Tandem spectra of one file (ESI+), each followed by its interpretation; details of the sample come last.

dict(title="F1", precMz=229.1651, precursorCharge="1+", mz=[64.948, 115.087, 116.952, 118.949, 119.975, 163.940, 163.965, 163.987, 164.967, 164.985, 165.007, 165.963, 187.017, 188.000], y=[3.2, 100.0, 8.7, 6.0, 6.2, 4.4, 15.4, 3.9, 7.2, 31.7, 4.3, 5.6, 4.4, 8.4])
The ion is C10H21N4O2+. (p = 0.99). tR 7.2 min.
Peak formulas, by exact mass: 115.087 C5H11N2O+

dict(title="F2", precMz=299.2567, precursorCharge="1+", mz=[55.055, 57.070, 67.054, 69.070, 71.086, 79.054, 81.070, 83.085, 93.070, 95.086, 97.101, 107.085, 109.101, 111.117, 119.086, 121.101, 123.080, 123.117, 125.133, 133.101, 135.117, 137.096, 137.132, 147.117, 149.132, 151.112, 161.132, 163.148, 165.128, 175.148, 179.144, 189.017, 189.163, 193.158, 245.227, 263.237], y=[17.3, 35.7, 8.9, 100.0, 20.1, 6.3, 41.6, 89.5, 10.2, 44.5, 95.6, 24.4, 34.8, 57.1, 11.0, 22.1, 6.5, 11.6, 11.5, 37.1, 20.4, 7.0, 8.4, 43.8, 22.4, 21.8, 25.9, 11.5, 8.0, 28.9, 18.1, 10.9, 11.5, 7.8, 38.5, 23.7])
The ion is C18H35O3+. (p = 1.00). tR 7.3 min.
Peak formulas, by exact mass: 263.237 C18H31O+; 245.227 C18H29+; 163.148 C12H19+; 161.132 C12H17+; 151.112 C10H15O+; 149.132 C11H17+; 147.117 C11H15+; 137.132 C10H17+; 137.096 C9H13O+; 135.117 C10H15+; 133.101 C10H13+; 125.133 C9H17+; 123.117 C9H15+; 123.080 C8H11O+; 121.101 C9H13+; 119.086 C9H11+; 111.117 C8H15+; 109.101 C8H13+; 107.085 C8H11+; 97.101 C7H13+; 95.086 C7H11+; 93.070 C7H9+; 83.085 C6H11+; 81.070 C6H9+; 79.054 C6H7+; 71.086 C5H11+; 69.070 C5H9+; 67.054 C5H7+; 57.070 C4H9+; 55.055 C4H7+

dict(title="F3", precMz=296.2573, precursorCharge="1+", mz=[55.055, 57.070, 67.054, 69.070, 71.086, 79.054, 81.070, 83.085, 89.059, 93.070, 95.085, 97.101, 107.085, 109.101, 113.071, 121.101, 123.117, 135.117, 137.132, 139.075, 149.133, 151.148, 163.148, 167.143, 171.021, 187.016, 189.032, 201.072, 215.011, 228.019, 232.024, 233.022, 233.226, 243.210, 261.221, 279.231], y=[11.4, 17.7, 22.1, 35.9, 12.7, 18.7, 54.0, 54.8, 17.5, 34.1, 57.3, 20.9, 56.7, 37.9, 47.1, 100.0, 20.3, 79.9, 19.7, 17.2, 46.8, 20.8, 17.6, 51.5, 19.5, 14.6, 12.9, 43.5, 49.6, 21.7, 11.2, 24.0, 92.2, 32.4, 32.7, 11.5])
The ion is C18H34NO2+. (p = 0.98). tR 7.2 min.
Peak formulas, by exact mass: 279.231 C18H31O2+; 261.221 C18H29O+; 243.210 C18H27+; 233.226 C17H29+; 167.143 C11H19O+; 163.148 C12H19+; 151.148 C11H19+; 149.133 C11H17+; 139.075 C8H11O2+; 137.132 C10H17+; 135.117 C10H15+; 123.117 C9H15+; 121.101 C9H13+; 109.101 C8H13+; 107.085 C8H11+; 97.101 C7H13+; 95.085 C7H11+; 93.070 C7H9+; 83.085 C6H11+; 81.070 C6H9+; 79.054 C6H7+; 71.086 C5H11+; 69.070 C5H9+; 67.054 C5H7+; 57.070 C4H9+; 55.055 C4H7+

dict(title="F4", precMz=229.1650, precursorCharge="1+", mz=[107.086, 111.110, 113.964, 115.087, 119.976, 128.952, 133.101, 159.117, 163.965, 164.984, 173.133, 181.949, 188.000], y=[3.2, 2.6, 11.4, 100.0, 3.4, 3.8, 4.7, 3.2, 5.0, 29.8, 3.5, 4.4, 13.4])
The ion is C10H21N4O2+. (p = 0.99). tR 6.5 min.
Peak formulas, by exact mass: 115.087 C5H11N2O+

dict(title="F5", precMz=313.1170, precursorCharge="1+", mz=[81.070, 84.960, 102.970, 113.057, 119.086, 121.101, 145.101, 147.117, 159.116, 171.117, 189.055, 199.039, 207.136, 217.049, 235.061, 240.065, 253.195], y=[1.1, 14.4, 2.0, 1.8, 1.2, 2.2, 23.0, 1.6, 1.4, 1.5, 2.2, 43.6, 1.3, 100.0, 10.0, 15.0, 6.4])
Ion C17H17N2O4+; neutral C17H16N2O4, RDBE 11; structure open. tR 7.2 min.
Peak formulas, by exact mass: 240.065 C14H10NO3+; 217.049 C12H9O4+; 199.039 C12H7O3+; 145.101 C11H13+

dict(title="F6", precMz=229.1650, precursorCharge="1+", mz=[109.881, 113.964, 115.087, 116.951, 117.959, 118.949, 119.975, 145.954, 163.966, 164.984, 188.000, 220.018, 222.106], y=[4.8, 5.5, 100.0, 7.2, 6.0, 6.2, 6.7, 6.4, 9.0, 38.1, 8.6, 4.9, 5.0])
The ion is C10H21N4O2+. (p = 0.99). tR 6.9 min.
Peak formulas, by exact mass: 115.087 C5H11N2O+

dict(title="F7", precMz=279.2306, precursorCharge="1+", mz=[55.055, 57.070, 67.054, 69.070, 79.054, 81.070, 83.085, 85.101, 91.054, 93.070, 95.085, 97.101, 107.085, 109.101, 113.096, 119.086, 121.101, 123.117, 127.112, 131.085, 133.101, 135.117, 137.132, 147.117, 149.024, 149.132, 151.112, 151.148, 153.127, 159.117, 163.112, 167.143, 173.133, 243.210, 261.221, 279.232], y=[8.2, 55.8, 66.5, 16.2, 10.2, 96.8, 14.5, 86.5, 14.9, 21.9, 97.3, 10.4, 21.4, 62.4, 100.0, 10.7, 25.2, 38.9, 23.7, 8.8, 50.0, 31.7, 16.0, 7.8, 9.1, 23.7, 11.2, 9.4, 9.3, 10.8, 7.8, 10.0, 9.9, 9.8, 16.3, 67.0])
The ion is C18H31O2+. (p = 1.00). tR 6.6 min.
Peak formulas, by exact mass: 279.232 precursor; 261.221 C18H29O+; 243.210 C18H27+; 167.143 C11H19O+; 163.112 C11H15O+; 153.127 C10H17O+; 151.148 C11H19+; 151.112 C10H15O+; 149.132 C11H17+; 147.117 C11H15+; 137.132 C10H17+; 135.117 C10H15+; 133.101 C10H13+; 131.085 C10H11+; 127.112 C8H15O+; 123.117 C9H15+; 121.101 C9H13+; 119.086 C9H11+; 113.096 C7H13O+; 109.101 C8H13+; 107.085 C8H11+; 97.101 C7H13+; 95.085 C7H11+; 93.070 C7H9+; 91.054 C7H7+; 85.101 C6H13+; 83.085 C6H11+; 81.070 C6H9+; 79.054 C6H7+; 69.070 C5H9+; 67.054 C5H7+; 57.070 C4H9+; 55.055 C4H7+

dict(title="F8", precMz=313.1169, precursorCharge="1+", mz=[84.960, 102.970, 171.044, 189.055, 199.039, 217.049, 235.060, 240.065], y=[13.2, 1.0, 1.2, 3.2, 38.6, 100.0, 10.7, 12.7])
Best formula C17H16N2O4 as [M+H]+; not identified further. tR 6.8 min.
Peak formulas, by exact mass: 240.065 C14H10NO3+; 217.049 C12H9O4+; 199.039 C12H7O3+

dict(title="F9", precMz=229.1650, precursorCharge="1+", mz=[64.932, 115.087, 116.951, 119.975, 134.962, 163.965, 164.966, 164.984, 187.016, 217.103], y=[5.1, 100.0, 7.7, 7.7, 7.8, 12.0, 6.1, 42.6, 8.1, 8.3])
The ion is C10H21N4O2+. (p = 0.99). tR 7.1 min.
Peak formulas, by exact mass: 115.087 C5H11N2O+

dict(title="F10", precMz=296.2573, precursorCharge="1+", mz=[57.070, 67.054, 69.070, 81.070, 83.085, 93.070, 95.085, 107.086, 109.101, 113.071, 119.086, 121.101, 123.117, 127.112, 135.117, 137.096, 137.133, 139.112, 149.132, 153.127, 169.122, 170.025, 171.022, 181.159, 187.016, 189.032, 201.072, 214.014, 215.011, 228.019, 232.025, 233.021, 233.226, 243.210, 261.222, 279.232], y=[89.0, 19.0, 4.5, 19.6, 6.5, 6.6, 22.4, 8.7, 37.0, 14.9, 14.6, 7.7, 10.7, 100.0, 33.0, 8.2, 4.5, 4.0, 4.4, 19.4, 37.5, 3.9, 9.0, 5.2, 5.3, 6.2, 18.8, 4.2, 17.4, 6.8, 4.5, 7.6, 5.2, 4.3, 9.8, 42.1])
The ion is C18H34NO2+. (p = 0.99). tR 7.0 min.
Peak formulas, by exact mass: 279.232 C18H31O2+; 261.222 C18H29O+; 243.210 C18H27+; 233.226 C17H29+; 181.159 C12H21O+; 169.122 C10H17O2+; 153.127 C10H17O+; 149.132 C11H17+; 139.112 C9H15O+; 137.133 C10H17+; 137.096 C9H13O+; 135.117 C10H15+; 127.112 C8H15O+; 123.117 C9H15+; 121.101 C9H13+; 119.086 C9H11+; 109.101 C8H13+; 107.086 C8H11+; 95.085 C7H11+; 93.070 C7H9+; 83.085 C6H11+; 81.070 C6H9+; 69.070 C5H9+; 67.054 C5H7+; 57.070 C4H9+

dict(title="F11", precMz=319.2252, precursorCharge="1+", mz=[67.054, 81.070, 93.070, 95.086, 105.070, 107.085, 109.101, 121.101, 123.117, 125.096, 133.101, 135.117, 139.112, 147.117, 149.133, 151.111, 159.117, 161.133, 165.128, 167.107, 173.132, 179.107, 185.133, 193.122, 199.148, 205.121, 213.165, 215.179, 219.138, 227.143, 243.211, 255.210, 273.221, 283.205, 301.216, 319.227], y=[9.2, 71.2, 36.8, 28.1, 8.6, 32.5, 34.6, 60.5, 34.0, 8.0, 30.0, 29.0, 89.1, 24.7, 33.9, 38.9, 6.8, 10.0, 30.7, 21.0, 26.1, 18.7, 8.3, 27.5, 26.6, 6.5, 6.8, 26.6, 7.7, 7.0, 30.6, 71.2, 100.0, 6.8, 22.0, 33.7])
The ion is C20H31O3+. Likely class: Prenol lipids. (p = 1.00). tR 6.5 min.
Peak formulas, by exact mass: 319.227 precursor; 301.216 C20H29O2+; 283.205 C20H27O+; 273.221 C19H29O+; 255.210 C19H27+; 243.211 C18H27+; 219.138 C14H19O2+; 215.179 C16H23+; 213.165 C16H21+; 205.121 C13H17O2+; 199.148 C15H19+; 193.122 C12H17O2+; 185.133 C14H17+; 179.107 C11H15O2+; 173.132 C13H17+; 167.107 C10H15O2+; 165.128 C11H17O+; 161.133 C12H17+; 159.117 C12H15+; 151.111 C10H15O+; 149.133 C11H17+; 147.117 C11H15+; 139.112 C9H15O+; 135.117 C10H15+; 133.101 C10H13+; 125.096 C8H13O+; 123.117 C9H15+; 121.101 C9H13+; 109.101 C8H13+; 107.085 C8H11+; 105.070 C8H9+; 95.086 C7H11+; 93.070 C7H9+; 81.070 C6H9+; 67.054 C5H7+

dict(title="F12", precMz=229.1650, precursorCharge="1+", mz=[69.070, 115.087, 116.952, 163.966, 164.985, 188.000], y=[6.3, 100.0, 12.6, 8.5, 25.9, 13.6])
The ion is C10H21N4O2+. (p = 0.99). tR 7.3 min.
Peak formulas, by exact mass: 115.087 C5H11N2O+; 69.070 C5H9+

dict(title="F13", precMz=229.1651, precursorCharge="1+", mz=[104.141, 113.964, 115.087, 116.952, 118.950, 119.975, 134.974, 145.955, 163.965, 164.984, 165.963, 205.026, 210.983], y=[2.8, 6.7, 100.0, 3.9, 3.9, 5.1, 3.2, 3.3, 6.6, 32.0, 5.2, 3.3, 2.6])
The ion is C10H21N4O2+. (p = 0.99). tR 6.8 min.
Peak formulas, by exact mass: 115.087 C5H11N2O+

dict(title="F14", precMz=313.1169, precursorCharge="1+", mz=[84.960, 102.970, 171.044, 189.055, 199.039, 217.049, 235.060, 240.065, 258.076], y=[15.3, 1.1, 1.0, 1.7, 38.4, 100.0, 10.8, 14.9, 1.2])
Formula only (level 4): C17H16N2O4, [M+H]+. tR 7.0 min.
Peak formulas, by exact mass: 240.065 C14H10NO3+; 217.049 C12H9O4+; 199.039 C12H7O3+

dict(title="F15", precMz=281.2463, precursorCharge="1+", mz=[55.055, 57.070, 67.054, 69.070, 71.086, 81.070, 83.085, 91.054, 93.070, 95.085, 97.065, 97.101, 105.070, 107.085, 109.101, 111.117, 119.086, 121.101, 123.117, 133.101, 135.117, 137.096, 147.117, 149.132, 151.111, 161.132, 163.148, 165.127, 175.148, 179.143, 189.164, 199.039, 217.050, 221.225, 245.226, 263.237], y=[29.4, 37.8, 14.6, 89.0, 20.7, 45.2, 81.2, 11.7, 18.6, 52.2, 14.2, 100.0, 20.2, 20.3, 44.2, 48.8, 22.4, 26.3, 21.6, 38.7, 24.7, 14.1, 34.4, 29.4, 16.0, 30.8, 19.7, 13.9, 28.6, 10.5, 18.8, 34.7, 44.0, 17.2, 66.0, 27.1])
The ion is C18H33O2+. Likely class: Fatty Acyls. (p = 1.00). tR 7.3 min.
Peak formulas, by exact mass: 263.237 C18H31O+; 245.226 C18H29+; 179.143 C12H19O+; 165.127 C11H17O+; 163.148 C12H19+; 151.111 C10H15O+; 149.132 C11H17+; 147.117 C11H15+; 137.096 C9H13O+; 135.117 C10H15+; 133.101 C10H13+; 123.117 C9H15+; 121.101 C9H13+; 119.086 C9H11+; 111.117 C8H15+; 109.101 C8H13+; 107.085 C8H11+; 105.070 C8H9+; 97.101 C7H13+; 97.065 C6H9O+; 95.085 C7H11+; 93.070 C7H9+; 91.054 C7H7+; 83.085 C6H11+; 81.070 C6H9+; 71.086 C5H11+; 69.070 C5H9+; 67.054 C5H7+; 57.070 C4H9+; 55.055 C4H7+

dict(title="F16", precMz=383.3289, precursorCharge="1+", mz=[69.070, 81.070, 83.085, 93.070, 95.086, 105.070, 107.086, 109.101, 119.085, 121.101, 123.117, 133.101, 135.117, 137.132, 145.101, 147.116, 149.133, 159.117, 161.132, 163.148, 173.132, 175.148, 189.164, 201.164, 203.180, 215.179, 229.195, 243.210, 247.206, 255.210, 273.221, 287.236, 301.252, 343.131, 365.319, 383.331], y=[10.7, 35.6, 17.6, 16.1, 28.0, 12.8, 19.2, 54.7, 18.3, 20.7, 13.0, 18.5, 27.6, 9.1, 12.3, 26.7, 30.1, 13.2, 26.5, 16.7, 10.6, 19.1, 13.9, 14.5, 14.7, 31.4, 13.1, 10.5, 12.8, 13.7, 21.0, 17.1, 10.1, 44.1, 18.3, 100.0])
The ion is C27H43O+. Likely class: Steroids and steroid derivatives. (p = 1.00). tR 7.0 min.
Peak formulas, by exact mass: 383.331 precursor; 365.319 C27H41+; 301.252 C21H33O+; 287.236 C20H31O+; 273.221 C19H29O+; 255.210 C19H27+; 247.206 C17H27O+; 243.210 C18H27+; 229.195 C17H25+; 215.179 C16H23+; 203.180 C15H23+; 201.164 C15H21+; 189.164 C14H21+; 175.148 C13H19+; 173.132 C13H17+; 163.148 C12H19+; 161.132 C12H17+; 159.117 C12H15+; 149.133 C11H17+; 147.116 C11H15+; 145.101 C11H13+; 137.132 C10H17+; 135.117 C10H15+; 133.101 C10H13+; 123.117 C9H15+; 121.101 C9H13+; 119.085 C9H11+; 109.101 C8H13+; 107.086 C8H11+; 105.070 C8H9+; 95.086 C7H11+; 93.070 C7H9+; 83.085 C6H11+; 81.070 C6H9+; 69.070 C5H9+

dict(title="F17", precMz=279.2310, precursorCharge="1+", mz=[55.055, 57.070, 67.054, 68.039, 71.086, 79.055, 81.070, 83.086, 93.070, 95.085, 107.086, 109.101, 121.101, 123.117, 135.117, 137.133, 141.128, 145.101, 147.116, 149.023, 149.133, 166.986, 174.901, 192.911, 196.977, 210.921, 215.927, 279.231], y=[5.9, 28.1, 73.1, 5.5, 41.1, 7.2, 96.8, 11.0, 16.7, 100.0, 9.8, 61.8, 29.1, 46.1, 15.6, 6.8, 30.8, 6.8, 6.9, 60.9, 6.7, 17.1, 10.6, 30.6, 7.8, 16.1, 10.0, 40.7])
The ion is C18H31O2+. Likely class: Fatty Acyls. (p = 1.00). tR 7.0 min.
Peak formulas, by exact mass: 279.231 precursor; 149.133 C11H17+; 147.116 C11H15+; 145.101 C11H13+; 141.128 C9H17O+; 137.133 C10H17+; 135.117 C10H15+; 123.117 C9H15+; 121.101 C9H13+; 109.101 C8H13+; 107.086 C8H11+; 95.085 C7H11+; 93.070 C7H9+; 83.086 C6H11+; 81.070 C6H9+; 79.055 C6H7+; 71.086 C5H11+; 67.054 C5H7+; 57.070 C4H9+; 55.055 C4H7+

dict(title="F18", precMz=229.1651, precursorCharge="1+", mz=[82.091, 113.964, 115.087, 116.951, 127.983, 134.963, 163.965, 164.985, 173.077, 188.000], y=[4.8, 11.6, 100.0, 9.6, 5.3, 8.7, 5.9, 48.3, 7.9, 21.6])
The ion is C10H21N4O2+. (p = 0.99). tR 6.9 min.
Peak formulas, by exact mass: 115.087 C5H11N2O+

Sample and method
Species: Nasua nasua
Mass spectrometer: Q Exactive
Study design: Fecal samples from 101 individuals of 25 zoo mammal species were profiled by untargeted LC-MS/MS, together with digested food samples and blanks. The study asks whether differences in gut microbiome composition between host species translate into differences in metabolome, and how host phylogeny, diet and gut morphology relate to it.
Method: LC-MS/MS, Q Exactive, DDA
Material: feces
Extract: 50% methanol
Dataset: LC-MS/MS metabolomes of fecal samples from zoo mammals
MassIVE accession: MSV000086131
